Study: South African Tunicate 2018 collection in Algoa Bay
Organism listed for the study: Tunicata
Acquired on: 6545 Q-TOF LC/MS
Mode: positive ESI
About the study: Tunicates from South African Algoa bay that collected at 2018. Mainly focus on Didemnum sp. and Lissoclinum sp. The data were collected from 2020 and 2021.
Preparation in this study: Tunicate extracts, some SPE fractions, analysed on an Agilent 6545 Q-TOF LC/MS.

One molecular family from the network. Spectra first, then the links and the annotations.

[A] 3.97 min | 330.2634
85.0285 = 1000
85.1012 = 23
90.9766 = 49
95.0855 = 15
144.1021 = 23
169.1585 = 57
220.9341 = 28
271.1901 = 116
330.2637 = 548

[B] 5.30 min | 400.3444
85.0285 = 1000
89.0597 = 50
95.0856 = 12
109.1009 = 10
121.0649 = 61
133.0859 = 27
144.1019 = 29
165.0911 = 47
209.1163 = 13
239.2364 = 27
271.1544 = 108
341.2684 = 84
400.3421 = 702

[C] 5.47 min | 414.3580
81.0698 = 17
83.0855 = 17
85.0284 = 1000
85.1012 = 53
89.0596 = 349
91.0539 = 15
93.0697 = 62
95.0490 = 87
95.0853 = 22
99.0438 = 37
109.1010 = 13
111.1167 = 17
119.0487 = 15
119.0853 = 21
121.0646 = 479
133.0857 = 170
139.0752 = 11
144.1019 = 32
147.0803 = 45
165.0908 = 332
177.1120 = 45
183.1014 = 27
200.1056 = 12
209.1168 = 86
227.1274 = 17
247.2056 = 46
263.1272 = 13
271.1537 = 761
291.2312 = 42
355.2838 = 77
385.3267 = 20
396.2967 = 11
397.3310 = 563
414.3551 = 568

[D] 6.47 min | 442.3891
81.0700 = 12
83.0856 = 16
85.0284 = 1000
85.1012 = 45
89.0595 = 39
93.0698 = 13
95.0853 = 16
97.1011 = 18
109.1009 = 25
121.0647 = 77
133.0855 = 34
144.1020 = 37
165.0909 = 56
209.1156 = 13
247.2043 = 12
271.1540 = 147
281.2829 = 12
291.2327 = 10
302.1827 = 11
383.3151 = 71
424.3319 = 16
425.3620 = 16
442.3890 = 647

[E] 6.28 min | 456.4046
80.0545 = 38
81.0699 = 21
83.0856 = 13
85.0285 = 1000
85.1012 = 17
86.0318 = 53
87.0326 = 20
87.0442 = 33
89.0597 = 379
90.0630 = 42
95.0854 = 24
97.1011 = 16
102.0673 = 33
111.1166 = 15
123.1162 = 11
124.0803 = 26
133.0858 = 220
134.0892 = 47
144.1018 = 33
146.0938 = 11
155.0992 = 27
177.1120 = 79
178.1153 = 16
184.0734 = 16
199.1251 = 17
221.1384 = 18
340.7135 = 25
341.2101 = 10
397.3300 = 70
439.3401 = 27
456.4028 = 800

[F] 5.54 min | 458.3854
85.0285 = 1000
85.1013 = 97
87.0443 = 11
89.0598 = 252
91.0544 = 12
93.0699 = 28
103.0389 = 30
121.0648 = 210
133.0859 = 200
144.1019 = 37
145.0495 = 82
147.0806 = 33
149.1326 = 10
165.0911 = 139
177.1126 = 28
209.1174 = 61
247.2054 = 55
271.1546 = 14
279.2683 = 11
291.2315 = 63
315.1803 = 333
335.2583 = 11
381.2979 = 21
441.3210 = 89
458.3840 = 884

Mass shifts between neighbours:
F vs C: delta m/z 44.0274, +C2H4O
D vs C: delta m/z 28.0311, +C2H4
D vs B: delta m/z 42.0447, +C3H6
D vs A: delta m/z 112.1257, +C8H16
E vs D: delta m/z 14.0155, +CH2

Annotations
F: Main product ions: 165.0911 C10H13O2+, 121.0648 C8H9O+, 85.1013 C6H13+, 85.0285 C4H5O2+. Lipid: CAR 19:0;O (C26H51NO5, [M+H]+).
C: Fragments are those of a acylcarnitine. Mass fits CAR 17:0, C24H47NO4, as [M+H]+.
D: Level 3: CAR 19:0 | C26H51NO4 | [M+H]+. The spectrum gives chain length, not branching or attachment site.
B: The ion is C23H46NO4+. Class: Fatty Acyls.
A: acylcarnitine; CAR 11:0; C18H35NO4; [M+H]+.
E: Level 3: CAR 20:0 | C27H53NO4 | [M+H]+.
